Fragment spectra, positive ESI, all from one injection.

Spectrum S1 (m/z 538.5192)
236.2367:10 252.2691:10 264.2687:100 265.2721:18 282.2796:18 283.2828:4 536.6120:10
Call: ceramide; Cer 18:1;O2/16:0; C34H67NO3; [M+H]+. tR 685 s.
Peak formulas, by exact mass: m/z 282.2796 C18H36NO+ | m/z 252.2691 C17H34N+

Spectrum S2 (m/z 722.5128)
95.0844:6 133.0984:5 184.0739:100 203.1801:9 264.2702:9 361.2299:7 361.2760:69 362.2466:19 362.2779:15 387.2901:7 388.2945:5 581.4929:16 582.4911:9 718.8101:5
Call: Ion formula C41H73NO7P+; adduct and structure open. tR 647 s.
Peak formulas, by exact mass: m/z 582.4911 C38H64NO3+ loss of C3H9O4P | m/z 387.2901 C25H39O3+ | m/z 362.2466 C18H37NO4P+ | m/z 361.2760 C23H37O3+ | m/z 264.2702 C18H34N+ | m/z 203.1801 C15H23+

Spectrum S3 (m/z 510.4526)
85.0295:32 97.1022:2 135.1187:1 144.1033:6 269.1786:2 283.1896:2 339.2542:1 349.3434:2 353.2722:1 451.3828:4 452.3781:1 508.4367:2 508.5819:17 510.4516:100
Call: Level 3: CAR 24:1 | C31H59NO4 | [M+H]+. tR 568 s.
Peak formulas, by exact mass: m/z 510.4516 precursor | m/z 339.2542 C20H35O4+ loss of C11H25N | m/z 144.1033 C7H14NO2+ | m/z 97.1022 C7H13+ | m/z 85.0295 C4H5O2+

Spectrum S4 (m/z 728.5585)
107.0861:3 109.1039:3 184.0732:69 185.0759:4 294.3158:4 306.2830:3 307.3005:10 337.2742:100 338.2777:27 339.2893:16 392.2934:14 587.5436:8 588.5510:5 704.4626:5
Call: Ion formula C41H79NO7P+; adduct and structure open. Class: Glycerophospholipids. tR 609 s.
Peak formulas, by exact mass: m/z 588.5510 C35H75NO3P+ loss of C6H4O4 | m/z 587.5436 C39H71O3+ loss of C2H8NO4P | m/z 392.2934 C20H43NO4P+ | m/z 337.2742 C21H37O3+ | m/z 307.3005 C21H39O+

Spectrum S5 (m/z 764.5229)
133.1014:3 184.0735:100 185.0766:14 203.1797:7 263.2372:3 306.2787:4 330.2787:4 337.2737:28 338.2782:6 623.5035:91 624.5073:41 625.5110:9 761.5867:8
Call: Ion formula C43H75NO8P+; adduct and structure open. tR 627 s.
Peak formulas, by exact mass: m/z 203.1797 C15H23+

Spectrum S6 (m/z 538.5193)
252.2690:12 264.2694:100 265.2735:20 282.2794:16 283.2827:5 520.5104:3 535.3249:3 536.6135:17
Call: Head-group and chain ions give ceramide: Cer 18:1;O2/16:0, C34H67NO3, [M+H]+. Double-bond positions are not determined. tR 678 s.
Peak formulas, by exact mass: m/z 282.2794 C18H36NO+ | m/z 264.2694 C18H34N+ | m/z 252.2690 C17H34N+

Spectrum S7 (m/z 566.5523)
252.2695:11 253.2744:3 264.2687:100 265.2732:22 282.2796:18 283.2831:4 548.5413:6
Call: Fragments are those of a ceramide. Mass fits Cer 18:1;O2/18:0, C36H71NO3, as [M+H]+. Double-bond positions are not determined. tR 725 s.
Peak formulas, by exact mass: m/z 548.5413 C36H70NO2+ loss of H2O | m/z 282.2796 C18H36NO+ | m/z 252.2695 C17H34N+

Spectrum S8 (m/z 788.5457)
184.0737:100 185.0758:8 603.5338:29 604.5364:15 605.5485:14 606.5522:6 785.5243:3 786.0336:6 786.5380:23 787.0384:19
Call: C42H79NO10P+; most likely C42H78NO10P as [M+H]+. No structure assigned. tR 611 s.

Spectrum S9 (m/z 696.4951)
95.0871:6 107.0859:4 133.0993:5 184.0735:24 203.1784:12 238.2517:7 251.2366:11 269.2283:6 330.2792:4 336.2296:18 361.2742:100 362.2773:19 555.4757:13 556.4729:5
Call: Ion formula C39H71NO7P+; adduct and structure open. tR 624 s.
Peak formulas, by exact mass: m/z 361.2742 C23H37O3+ | m/z 269.2283 C20H29+ | m/z 107.0859 C8H11+

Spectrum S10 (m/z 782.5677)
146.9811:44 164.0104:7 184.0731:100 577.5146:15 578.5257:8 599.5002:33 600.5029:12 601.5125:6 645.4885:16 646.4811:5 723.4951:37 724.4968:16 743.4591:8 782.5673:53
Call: Ion formula C42H82NNaO8P+; adduct and structure open. tR 634 s.
Peak formulas, by exact mass: m/z 782.5673 precursor | m/z 723.4951 C39H73NaO8P+ loss of C3H9N | m/z 646.4811 C33H70NNaO7P+ loss of C9H12O

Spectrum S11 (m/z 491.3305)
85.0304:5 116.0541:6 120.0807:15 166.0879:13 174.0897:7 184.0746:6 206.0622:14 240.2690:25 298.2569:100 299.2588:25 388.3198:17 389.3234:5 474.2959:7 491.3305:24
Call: C28H47N2O3S+; most likely C28H46N2O3S as [M+H]+. No structure assigned. tR 558 s.
Candidates for C28H46N2O3S [M+H]+, with the chance of each: CCCCCCCCCCCCCCCC1NC(C(=O)NC(Cc2ccccc2)C(=O)O)CS1 (in silico), p=19% | something else, p=81%
Peak formulas, by exact mass: m/z 491.3305 precursor | m/z 298.2569 C18H36NS+ loss of C10H11NO3 | m/z 240.2690 C16H34N+ | m/z 166.0879 C9H12NO2+ | m/z 120.0807 C8H10N+ | m/z 116.0541 C5H10NS+

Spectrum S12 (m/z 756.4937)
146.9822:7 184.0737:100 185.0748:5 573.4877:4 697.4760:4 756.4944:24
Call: Unknown. tR 619 s.

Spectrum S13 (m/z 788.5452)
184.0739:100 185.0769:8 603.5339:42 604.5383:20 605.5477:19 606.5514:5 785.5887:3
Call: phosphatidylserine; PS 36:2; C42H78NO10P; [M+H]+. tR 582 s.

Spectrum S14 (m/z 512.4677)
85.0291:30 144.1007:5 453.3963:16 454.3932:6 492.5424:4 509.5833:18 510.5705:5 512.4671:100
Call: Ion formula C31H62NO4+; adduct and structure open. Class: Fatty Acyls. tR 683 s.
Peak formulas, by exact mass: m/z 512.4671 precursor | m/z 453.3963 C28H53O4+ loss of C3H9N | m/z 85.0291 C4H5O2+

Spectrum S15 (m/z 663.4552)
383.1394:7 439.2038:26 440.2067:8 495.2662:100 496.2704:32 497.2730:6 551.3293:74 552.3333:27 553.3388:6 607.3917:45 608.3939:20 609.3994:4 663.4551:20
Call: [M+H]+ of Tris(2,4-di-tert-butylphenyl)phosphate (C42H63O4P); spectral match. CC(C)(C)c1ccc(OP(=O)(Oc2ccc(C(C)(C)C)cc2C(C)(C)C)Oc2ccc(C(C)(C)C)cc2C(C)(C)C)c(C(C)(C)C)c1. tR 709 s.
Peak formulas, by exact mass: m/z 663.4551 precursor | m/z 607.3917 C38H56O4P+ loss of C4H8 | m/z 551.3293 C34H48O4P+ loss of C8H16 | m/z 439.2038 C26H32O4P+

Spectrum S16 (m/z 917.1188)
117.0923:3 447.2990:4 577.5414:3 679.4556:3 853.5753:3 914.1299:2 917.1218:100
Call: No annotation. tR 670 s.

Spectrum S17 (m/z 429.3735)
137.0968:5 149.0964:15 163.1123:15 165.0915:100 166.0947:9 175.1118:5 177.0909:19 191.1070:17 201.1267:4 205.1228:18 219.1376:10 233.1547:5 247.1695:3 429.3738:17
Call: Ion formula C29H49O2+; adduct and structure open. tR 641 s.
Peak formulas, by exact mass: m/z 429.3738 precursor | m/z 233.1547 C15H21O2+ loss of C14H28 | m/z 205.1228 C13H17O2+ | m/z 191.1070 C12H15O2+ | m/z 177.0909 C11H13O2+ | m/z 175.1118 C12H15O+ | m/z 165.0915 C10H13O2+ | m/z 163.1123 C11H15O+ | m/z 149.0964 C10H13O+ | m/z 137.0968 C9H13O+

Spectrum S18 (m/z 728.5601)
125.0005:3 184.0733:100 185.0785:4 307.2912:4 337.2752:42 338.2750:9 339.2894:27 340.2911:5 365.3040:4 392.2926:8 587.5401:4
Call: Ion formula C41H79NO7P+; adduct and structure open. Class: Glycerophospholipids. tR 596 s.
Peak formulas, by exact mass: m/z 337.2752 C21H37O3+

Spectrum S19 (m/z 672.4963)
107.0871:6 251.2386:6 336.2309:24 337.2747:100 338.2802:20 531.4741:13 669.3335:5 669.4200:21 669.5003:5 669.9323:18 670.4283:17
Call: C37H71NO7P+; most likely C37H70NO7P as [M+H]+. No structure assigned. tR 676 s.
Peak formulas, by exact mass: m/z 337.2747 C21H37O3+ | m/z 336.2309 C16H35NO4P+ | m/z 251.2386 C17H31O+

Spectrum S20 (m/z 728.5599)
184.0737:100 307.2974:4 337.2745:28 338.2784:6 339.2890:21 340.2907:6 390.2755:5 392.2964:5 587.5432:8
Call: Ion formula C41H79NO7P+; adduct and structure open. tR 595 s.
Peak formulas, by exact mass: m/z 587.5432 C39H71O3+ loss of C2H8NO4P | m/z 392.2964 C27H38NO+ | m/z 337.2745 C21H37O3+

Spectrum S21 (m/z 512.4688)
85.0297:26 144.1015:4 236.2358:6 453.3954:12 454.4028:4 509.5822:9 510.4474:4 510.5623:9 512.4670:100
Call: acylcarnitine; CAR 24:0; C31H61NO4; [M+H]+. tR 652 s.
Peak formulas, by exact mass: m/z 512.4670 precursor | m/z 453.3954 C28H53O4+ loss of C3H9N | m/z 85.0297 C4H5O2+

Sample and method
Source given for the study: food metagenome
MS platform: maXis
Study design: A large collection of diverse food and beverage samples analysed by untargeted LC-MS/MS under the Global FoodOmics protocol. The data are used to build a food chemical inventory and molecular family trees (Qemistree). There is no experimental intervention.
Method: dilution 5x
Material: beef heart 7
Data set: GFOP - subsets - Qemistree
Keywords: food, global foodomics
Accession: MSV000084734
